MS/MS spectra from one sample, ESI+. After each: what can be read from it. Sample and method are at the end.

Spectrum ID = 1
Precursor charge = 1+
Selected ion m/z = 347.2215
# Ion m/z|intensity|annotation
107.086|21|C8H11+
145.101|27|C11H13+
147.117|21|C11H15+
159.117|39|C12H15+
191.107|23|
209.117|21|
227.127|23|
251.179|20|C19H23+ loss of C2H8O4
265.195|25|C20H25+ loss of CH6O4
311.200|70|C21H27O2+ loss of 2 H2O
312.203|19|
329.211|100|C21H29O3+ loss of H2O
330.214|25|
347.222|26|C21H31O4+ (precursor)
Annotation: Level 3: related to the [M+H]+ ion of Digitoxigenin, CC12CCC(O)CC1CCC1C2CCC2(C)C(C3=CC(=O)OC3)CCC12O, with -C2H4 (-28.0313 Da). So [M+H]+ of C21H30O4. The scaffold is a hypothesis. Elutes at 2.8 min.

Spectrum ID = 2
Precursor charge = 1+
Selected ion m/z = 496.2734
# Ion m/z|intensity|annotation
86.097|29|C5H12N+
95.086|9|C7H11+
119.086|12|C9H11+
126.022|100|C2H8NO3S+
133.102|24|C10H13+
159.116|9|
208.064|27|C7H14NO4S+
229.159|29|C16H21O+
233.082|27|C13H13O4+
243.174|36|C17H23O+
335.235|47|C24H31O+
353.248|55|C24H33O2+
354.251|10|
478.263|63|C26H40NO5S+ loss of H2O
Annotation: Ion formula C26H42NO6S+; adduct and structure open. Class: Steroids and steroid derivatives. Elutes at 2.9 min.

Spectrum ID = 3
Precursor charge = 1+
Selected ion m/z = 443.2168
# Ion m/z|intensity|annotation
70.065|2|
72.081|3|
115.088|2|
120.081|2|
145.028|16|C9H5O2+
177.055|100|C10H9O3+
178.058|10|
250.144|10|C14H20NO3+
267.170|24|C14H23N2O3+
354.250|2|
Annotation: Ion formula C24H31N2O6+; adduct and structure open. Class: Cinnamic acids and derivatives. Elutes at 3.0 min.

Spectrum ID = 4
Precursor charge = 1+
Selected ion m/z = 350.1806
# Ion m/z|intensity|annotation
86.097|4|
93.070|6|C7H9+
119.085|4|C9H11+
135.080|32|C9H11O+
139.075|10|C8H11O2+
153.091|27|C9H13O2+
163.075|12|C10H11O2+
181.086|100|C10H13O3+
182.089|11|
199.096|89|C10H15O4+
200.100|11|
217.107|5|C10H17O5+
315.143|20|C15H23O7+ loss of H2O + NH3
316.148|4|
Annotation: Likely formula C15H24O8 ([M+NH4]+, ion C15H28NO8+). Elutes at 2.5 min.

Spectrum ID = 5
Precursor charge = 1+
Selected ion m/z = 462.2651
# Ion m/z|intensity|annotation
107.086|11|C8H11+
126.022|100|C2H8NO3S+
145.101|13|C11H13+
159.117|19|C12H15+
199.148|20|C15H19+
208.064|32|C7H14NO4S+
209.132|32|C16H17+
213.164|18|C16H21+
227.143|28|C16H19O+
227.179|19|C17H23+
319.242|36|C24H31+
337.252|69|C24H33O+
338.256|20|
462.267|74|C26H40NO4S+ (precursor)
Annotation: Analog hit: Taurodeoxycholic acid | CC(CCC(=O)NCCS(=O)(=O)O)C1CCC2C3CCC4CC(O)CCC4(C)C3CC(O)C12C | [M+H-2H2O]+ | delta -2.0157 | -H2. That gives C26H40NO4S+. The formula is firmer than the structure. Elutes at 3.1 min.

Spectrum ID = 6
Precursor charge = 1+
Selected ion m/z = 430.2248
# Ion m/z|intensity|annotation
108.011|4|C2H6NO2S+
126.022|100|C2H8NO3S+
131.085|3|C10H11+
145.101|6|C11H13+
187.149|3|
195.117|3|
251.179|5|C19H23+
269.190|14|C19H25O+
287.199|11|C19H27O2+
308.113|3|
394.203|3|C21H32NO4S+ loss of 2 H2O
412.216|3|C21H34NO5S+ loss of H2O
430.226|7|C21H36NO6S+ (precursor)
Annotation: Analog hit: taurohyocholic acid | CC(CCC(=O)NCCS(=O)(=O)O)C1CCC2C3C(O)C(O)C4CC(O)CCC4(C)C3CCC12C | [M+H-H2O]+ | delta -68.0626 | -C5H8. That gives C21H36NO6S+. Treat the relationship as a lead only. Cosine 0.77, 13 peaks. Elutes at 3.1 min.

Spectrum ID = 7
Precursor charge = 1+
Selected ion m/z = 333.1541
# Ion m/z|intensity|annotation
71.050|4|C4H7O+
93.070|10|C7H9+
99.044|5|C5H7O2+
117.070|6|C9H9+
119.085|6|C9H11+
135.080|43|C9H11O+
136.084|5|
139.075|17|C8H11O2+
153.091|39|C9H13O2+
163.075|15|C10H11O2+
181.086|100|C10H13O3+
182.089|13|
199.096|74|C10H15O4+
200.100|10|
Annotation: Likely formula C15H24O8 ([M+H]+, ion C15H25O8+). Elutes at 2.5 min.

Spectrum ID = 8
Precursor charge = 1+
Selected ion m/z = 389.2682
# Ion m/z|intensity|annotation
81.070|22|C6H9+
93.070|24|C7H9+
95.086|22|C7H11+
107.086|21|C8H11+
119.086|12|C9H11+
133.101|12|C10H13+
147.117|22|C11H15+
159.117|31|C12H15+
161.133|21|C12H17+
167.107|23|
211.148|24|C16H19+
353.248|100|C24H33O2+ loss of 2 H2O
354.251|25|
371.258|57|C24H35O3+ loss of H2O
Annotation: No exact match. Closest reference: Deoxycholic acid, CC(CCC(=O)O)C1CCC2C3CCC4CC(O)CCC4(C)C3CC(O)C12C ([M+H-H2O]+ 375.2894), shifted by +13.9793 (+O -H2). Ion formula C24H37O4+. The link is tentative. Elutes at 3.0 min.

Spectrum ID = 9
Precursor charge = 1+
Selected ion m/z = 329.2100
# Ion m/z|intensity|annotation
81.070|25|C6H9+
95.086|19|C7H11+
105.070|22|C8H9+
121.101|19|C9H13+
131.086|24|C10H11+
145.101|41|C11H13+
147.117|26|C11H15+
159.117|43|C12H15+
173.132|25|C13H17+
191.106|27|C12H15O2+
253.196|20|C19H25+ loss of C2H4O3
265.196|22|C20H25+ loss of CH2O2 + H2O
311.200|62|C21H27O2+ loss of H2O
329.213|100|C21H29O3+ (precursor)
Annotation: Ion formula C21H29O3+; adduct and structure open. Elutes at 2.9 min.

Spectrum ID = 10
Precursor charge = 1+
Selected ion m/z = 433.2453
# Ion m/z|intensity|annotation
70.065|100|C4H8N+
72.081|7|C4H10N+
86.097|37|C5H12N+
88.039|5|C3H6NO2+
90.977|5|
120.081|39|C8H10N+
136.076|12|C8H10NO+
183.149|22|C10H19N2O+
211.144|18|C11H19N2O2+
217.134|19|C13H17N2O+
223.108|23|C11H15N2O3+
245.128|13|C14H17N2O2+
320.161|36|C16H22N3O4+
433.244|13|C22H33N4O5+ (precursor)
Annotation: Likely formula C22H32N4O5 ([M+H]+, ion C22H33N4O5+). Class: Polypeptides. Elutes at 2.5 min.
Chance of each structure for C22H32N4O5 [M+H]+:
CCC(C)C(N)C(=O)N1CCCC1C(=O)NC(Cc1ccccc1)C(=O)NCC(=O)O (in silico) (0.13)
CC(C)CC(N)C(=O)N1CCCC1C(=O)NC(Cc1ccccc1)C(=O)NCC(=O)O (in silico) (0.07)
none of these (0.80)

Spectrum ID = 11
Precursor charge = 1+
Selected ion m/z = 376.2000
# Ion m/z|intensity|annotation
119.086|24|C9H11+
133.101|15|C10H13+
147.081|49|C10H11O+
161.096|88|C11H13O+
162.100|14|
165.091|28|C10H13O2+
179.107|44|C11H15O2+
189.091|100|C12H13O2+
207.102|99|
225.112|73|C12H17O4+
279.122|23|C15H19O5+ loss of C2H11NO3
287.126|14|C17H19O4+ loss of H11NO4
305.138|29|C17H21O5+ loss of H9NO3
323.149|69|C17H23O6+ loss of 2 H2O + NH3
Annotation: Likely formula C17H26O8 ([M+NH4]+, ion C17H30NO8+). Elutes at 2.9 min.

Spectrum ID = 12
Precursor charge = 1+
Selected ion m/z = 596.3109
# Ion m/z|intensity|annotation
70.065|100|C4H8N+
71.069|5|
72.081|3|
86.096|11|C5H12N+
120.081|18|C8H10N+
126.022|3|
136.076|26|C8H10NO+
217.134|45|C13H17N2O+
218.137|6|
223.108|20|C11H15N2O3+
245.129|25|C14H17N2O2+
249.159|11|C14H21N2O2+
320.160|75|C16H22N3O4+
321.164|15|
Annotation: Ion formula C31H42N5O7+; adduct and structure open. Class: Polypeptides. Elutes at 2.8 min.

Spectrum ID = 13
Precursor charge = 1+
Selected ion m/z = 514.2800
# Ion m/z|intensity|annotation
126.022|74|C2H8NO3S+
199.149|9|C15H19+
208.064|35|C7H14NO4S+
209.132|10|C16H17+
227.143|26|C16H19O+
235.148|23|C18H19+
253.159|18|C18H21O+
317.227|22|C24H29+
335.237|100|C24H31O+
336.240|25|
353.247|16|C24H33O2+
460.250|39|C26H38NO4S+ loss of 3 H2O
478.262|39|C26H40NO5S+ loss of 2 H2O
479.265|17|
Annotation: Ion formula C26H44NO7S+; adduct and structure open. Class: Steroids and steroid derivatives. Elutes at 3.0 min.

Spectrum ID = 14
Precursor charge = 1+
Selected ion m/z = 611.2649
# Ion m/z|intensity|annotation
70.065|14|C4H8N+
86.097|49|C5H12N+
126.022|56|C2H8NO3S+
157.133|32|C8H17N2O+
185.128|16|C9H17N2O2+
208.064|14|C7H14NO4S+
243.174|16|C17H23O+
335.236|35|
353.247|44|
354.251|12|
478.262|100|
479.266|37|
496.272|23|
514.285|15|C26H44NO7S+ loss of H3NO3S
Annotation: Likely formula C26H43NO10S2 ([M+NH4]+, ion C26H47N2O10S2+). Class: Steroids and steroid derivatives. Elutes at 2.9 min.
Chance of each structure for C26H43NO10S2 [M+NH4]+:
Taurocholenate sulfate, CC(C=CC(=O)NCCS(=O)(=O)O)C1CCC2C3C(O)CC4CC(OS(=O)(=O)O)CCC4(C)C3CC(O)C12C (0.10)
CC(CCC(=O)NCCS(=O)(=O)O)C1CCC2C3C(OS(=O)(=O)O)CC4CC(=O)CCC4(C)C3CC(O)C12C (in silico) (0.07)
CC(CCC(=O)NCCS(=O)(=O)O)C1CCC2C3C(O)CC4CC(=O)CCC4(C)C3CC(OS(=O)(=O)O)C12C (in silico) (0.04)
none of these (0.79)

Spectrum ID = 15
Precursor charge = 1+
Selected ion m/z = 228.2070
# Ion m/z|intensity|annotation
57.070|5|C4H9+
72.081|100|C4H10N+
73.084|4|
90.977|7|
128.951|2|
156.138|56|C9H18NO+ loss of C3H8N2
157.142|6|
163.941|6|
181.951|3|
183.149|55|C10H19N2O+ loss of C2H7N
184.153|7|
Annotation: Ion formula C12H26N3O+; adduct and structure open. Elutes at 2.9 min.

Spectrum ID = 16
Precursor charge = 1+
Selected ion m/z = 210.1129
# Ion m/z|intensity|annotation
80.948|9|
84.960|9|
123.080|4|
124.076|100|C7H10NO+ loss of C4H6O2
125.079|12|
137.096|4|C9H13O+ loss of C2H3NO2
150.066|32|
151.012|4|
152.007|24|
164.107|23|C10H14NO+ loss of CH2O2
165.091|10|C10H13O2+ loss of CH3NO
168.077|28|
192.102|20|C11H14NO2+ loss of H2O
210.113|45|C11H16NO3+ (precursor)
Annotation: Ion formula C11H16NO3+; adduct and structure open. Elutes at 2.6 min.

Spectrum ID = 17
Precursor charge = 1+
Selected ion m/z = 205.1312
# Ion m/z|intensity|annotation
84.960|3|
113.963|6|
116.053|2|
128.950|2|
139.982|8|
141.978|5|
147.080|2|
178.120|70|C9H17NNaO+ loss of HCN
179.123|6|
205.131|100|C10H18N2NaO+ (precursor)
Annotation: Ion formula C10H18N2NaO+; adduct and structure open. Elutes at 2.9 min.

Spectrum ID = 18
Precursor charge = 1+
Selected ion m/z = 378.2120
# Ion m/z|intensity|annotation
125.060|10|C7H9O2+
145.101|9|C11H13+
163.112|35|C11H15O+
167.107|10|C10H15O2+
173.097|8|C12H13O+
181.123|17|C11H17O2+
191.107|61|C12H15O2+
192.110|8|
209.117|76|
210.121|10|
227.128|100|C12H19O4+
228.131|14|
325.165|10|C17H25O6+ loss of 2 H2O + NH3
343.175|18|C17H27O7+ loss of H2O + NH3
Annotation: Likely formula C17H28O8 ([M+NH4]+, ion C17H32NO8+). Elutes at 3.0 min.

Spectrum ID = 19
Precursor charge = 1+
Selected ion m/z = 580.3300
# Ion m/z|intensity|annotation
70.065|6|C4H8N+
86.097|100|C5H12N+
87.031|3|
120.081|8|C8H10N+
157.133|4|
199.180|4|C11H23N2O+
207.113|54|C11H15N2O2+
208.117|5|
215.140|4|C10H19N2O3+
233.150|4|
235.108|36|C12H15N2O3+
348.192|31|C18H26N3O4+
349.194|4|
444.442|4|
Annotation: Likely formula C28H45N5O8 ([M+H]+, ion C28H46N5O8+). Elutes at 2.7 min.

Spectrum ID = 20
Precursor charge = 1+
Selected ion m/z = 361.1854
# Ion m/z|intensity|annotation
107.049|13|C7H7O+
111.044|12|C6H7O2+
125.060|20|C7H9O2+
145.101|21|C11H13+
163.112|58|C11H15O+
167.107|22|C10H15O2+
173.096|15|C12H13O+
181.122|27|C11H17O2+
191.107|96|C12H15O2+
192.110|15|
209.117|100|C12H17O3+
210.121|13|
227.128|91|C12H19O4+
228.131|17|
Annotation: Likely formula C17H28O8 ([M+H]+, ion C17H29O8+). Elutes at 3.0 min.

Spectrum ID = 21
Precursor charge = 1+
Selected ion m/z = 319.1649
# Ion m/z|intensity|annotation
124.076|4|C7H10NO+
148.076|91|C9H10NO+
149.079|9|
166.086|100|C9H12NO2+
167.090|10|
176.071|4|
194.081|53|C10H12NO3+
195.084|7|
231.149|5|C14H19N2O+ loss of C3H4O3
273.160|29|C16H21N2O2+ loss of CH2O2
274.163|6|
291.170|4|C16H23N2O3+ loss of CO
301.154|16|C17H21N2O3+ loss of H2O
319.165|4|C17H23N2O4+ (precursor)
Annotation: Likely formula C17H22N2O4 ([M+H]+, ion C17H23N2O4+). Elutes at 3.0 min.

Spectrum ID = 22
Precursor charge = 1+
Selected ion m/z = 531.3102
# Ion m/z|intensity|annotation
126.022|49|C2H8NO3S+
208.064|27|C7H14NO4S+
227.143|23|C16H19O+
253.158|18|
317.226|32|
335.237|100|
336.240|29|
353.249|20|
460.251|62|C26H38NO4S+ loss of H9NO3
461.253|19|
478.262|88|C26H40NO5S+ loss of 2 H2O + NH3
479.267|27|
496.271|19|C26H42NO6S+ loss of H2O + NH3
514.285|18|C26H44NO7S+ loss of NH3
Annotation: Likely formula C26H43NO7S ([M+NH4]+, ion C26H47N2O7S+). Class: Steroids and steroid derivatives. Elutes at 3.0 min.
Chance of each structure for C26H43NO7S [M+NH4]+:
7-oxo-taurodeoxycholate, CC(CCC(=O)NCCS(=O)(=O)O)C1CCC2C3C(=O)CC4CC(O)CCC4(C)C3CC(O)C12C (0.44)
none of these (0.56)

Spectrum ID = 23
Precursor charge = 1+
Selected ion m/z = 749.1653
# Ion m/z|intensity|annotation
86.096|24|
136.076|11|C8H10NO+
171.011|100|C7H7O3S+
236.107|9|C16H14NO+
272.037|22|C14H10NO3S+
284.142|46|C21H18N+
306.079|77|C15H16NO4S+
307.083|10|
312.161|32|
458.073|37|
498.195|9|
579.165|10|
744.715|9|
749.167|85|C37H37N2O9S3+ (precursor)
Annotation: Tentative: Acid Blue 9 (C37H36N2O9S3, [M+H]+), [O-]S(=O)(=O)c1cccc(CN(CC)c2ccc(C(=C3C=CC(=[N+](CC)Cc4cccc(S(=O)(=O)O)c4)C=C3)c3ccccc3S(=O)(=O)O)cc2)c1, or a close isomer. Belongs to Benzene and substituted derivatives. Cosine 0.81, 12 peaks. Elutes at 3.1 min.

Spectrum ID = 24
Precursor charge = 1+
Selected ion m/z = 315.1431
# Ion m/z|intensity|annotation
71.049|15|C4H7O+
93.070|17|C7H9+
99.044|11|C5H7O2+
117.070|11|C9H9+
119.086|7|C9H11+
135.080|66|C9H11O+
136.084|6|
139.075|22|C8H11O2+
153.091|48|C9H13O2+
163.075|28|C10H11O2+
181.086|100|C10H13O3+
182.089|12|
199.096|69|C10H15O4+
200.100|8|
Annotation: Ion formula C15H23O7+; adduct and structure open. Another ion of the same compound would help confirm this. Elutes at 2.5 min.

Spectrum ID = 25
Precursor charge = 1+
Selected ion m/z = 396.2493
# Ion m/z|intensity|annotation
71.049|3|C4H7O+
73.985|2|
86.097|2|C5H12N+
87.044|4|C4H7O2+
95.060|5|C5H7N2+
110.071|33|C5H8N3+
112.087|3|C5H10N3+
156.077|17|C6H10N3O2+
173.131|4|
271.955|3|
350.244|19|C19H32N3O3+ loss of CH2O2
351.247|5|
396.249|100|C20H34N3O5+ (precursor)
Annotation: Likely formula C20H33N3O5 ([M+H]+, ion C20H34N3O5+). Class: Carboxylic acids and derivatives. Elutes at 2.8 min.
Chance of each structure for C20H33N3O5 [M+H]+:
O=C(O)CCCCCCCCCCCCC(=O)NC(Cc1cnc[nH]1)C(=O)O (in silico) (0.20)
none of these (0.80)

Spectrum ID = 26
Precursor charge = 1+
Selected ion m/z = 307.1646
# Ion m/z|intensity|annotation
86.096|5|C5H12N+
126.091|2|
136.076|10|C8H10NO+
138.091|30|C8H12NO+
152.071|17|C8H10NO2+
164.071|100|C9H10NO2+
165.075|10|
170.081|6|C8H12NO3+
182.081|24|C9H12NO3+
307.164|5|C16H23N2O4+ (precursor)
Annotation: Ion formula C16H23N2O4+; adduct and structure open. Elutes at 2.5 min.

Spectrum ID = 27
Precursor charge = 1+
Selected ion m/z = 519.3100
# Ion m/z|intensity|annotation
72.081|7|C4H10N+
86.097|15|C5H12N+
89.059|8|
126.022|100|C2H8NO3S+
133.086|8|
148.003|35|
159.117|10|C12H15+
161.132|7|C12H17+
281.226|9|C21H29+
323.237|27|
341.246|19|
448.249|17|
466.262|71|C25H40NO5S+ loss of 2 H2O + NH3
467.265|22|
Annotation: Likely formula C25H43NO7S ([M+NH4]+, ion C25H47N2O7S+). Class: Steroids and steroid derivatives. Elutes at 2.8 min.
Chance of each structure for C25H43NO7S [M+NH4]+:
CC(CC(=O)NCCS(=O)(=O)O)C1CCC2C3C(O)C(O)C4CC(O)CCC4(C)C3CCC12C (in silico) (0.16)
CC(CC(=O)NCCS(=O)(=O)O)C1CCC2C3C(O)CC4CC(O)CCC4(C)C3CC(O)C12C (0.13)
none of these (0.71)

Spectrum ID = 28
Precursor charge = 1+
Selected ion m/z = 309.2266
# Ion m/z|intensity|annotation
57.034|12|C3H5O+
59.050|100|C3H7O+
60.053|3|
79.054|2|
81.070|8|C6H9+
86.096|3|
93.070|2|
95.049|4|
95.085|3|
99.081|3|
117.091|24|C6H13O2+
258.101|2|
291.195|4|
Annotation: Likely formula C15H32O6 ([M+H]+, ion C15H33O6+). Class: Organooxygen compounds. Elutes at 2.9 min.
Chance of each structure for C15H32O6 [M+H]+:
PPG (5), CC(O)COC(C)COC(C)COC(C)COC(C)CO (0.28)
CC(O)COCC(C)OC(C)COCC(C)OC(C)CO (0.08)
CC(O)COC(C)COCC(C)OCC(C)OCC(C)O (0.04)
OCCCOCCCOCCCOCCCOCCCO (0.03)
none of these (0.57)

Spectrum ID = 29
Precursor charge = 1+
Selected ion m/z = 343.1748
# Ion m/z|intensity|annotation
97.065|12|C6H9O+
107.049|16|C7H7O+
121.101|11|C9H13+
125.060|12|C7H9O2+
145.101|26|C11H13+
163.112|45|C11H15O+
167.107|23|C10H15O2+
173.096|28|C12H13O+
181.122|15|C11H17O2+
191.107|100|C12H15O2+
192.110|16|
202.084|15|
209.117|61|C12H17O3+
227.128|63|C12H19O4+
Annotation: Ion formula C17H27O7+; adduct and structure open. Elutes at 3.0 min.

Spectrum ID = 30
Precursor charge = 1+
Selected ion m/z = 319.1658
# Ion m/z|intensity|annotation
86.097|9|C5H12N+
89.060|5|
91.927|5|
107.049|9|C7H7O+
110.071|6|
123.044|6|C7H7O2+
124.076|22|C7H10NO+
126.022|8|
150.091|24|C9H12NO+
178.086|16|C10H12NO2+
195.089|32|C10H13NO3+•
196.096|16|C10H14NO3+
301.154|20|C17H21N2O3+ loss of H2O
319.166|100|C17H23N2O4+ (precursor)
Annotation: Ion formula C17H23N2O4+; adduct and structure open. Elutes at 2.6 min.

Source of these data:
Organism: Mus musculus
Instrument: Q Exactive
Preparation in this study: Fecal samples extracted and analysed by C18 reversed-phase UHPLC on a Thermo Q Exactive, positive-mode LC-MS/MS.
Method: C18 RP UHPLC, Q Exactive, positive mode
Time: before sleep disruption
Medium: high-fat diet
Material: feces
Strain: C57BL/6N
Latitude and longitude as deposited: 42.06 N, 87.67 W
Treatment: control (no sleep disruption)
Data set: ONR MouseStudy
MassIVE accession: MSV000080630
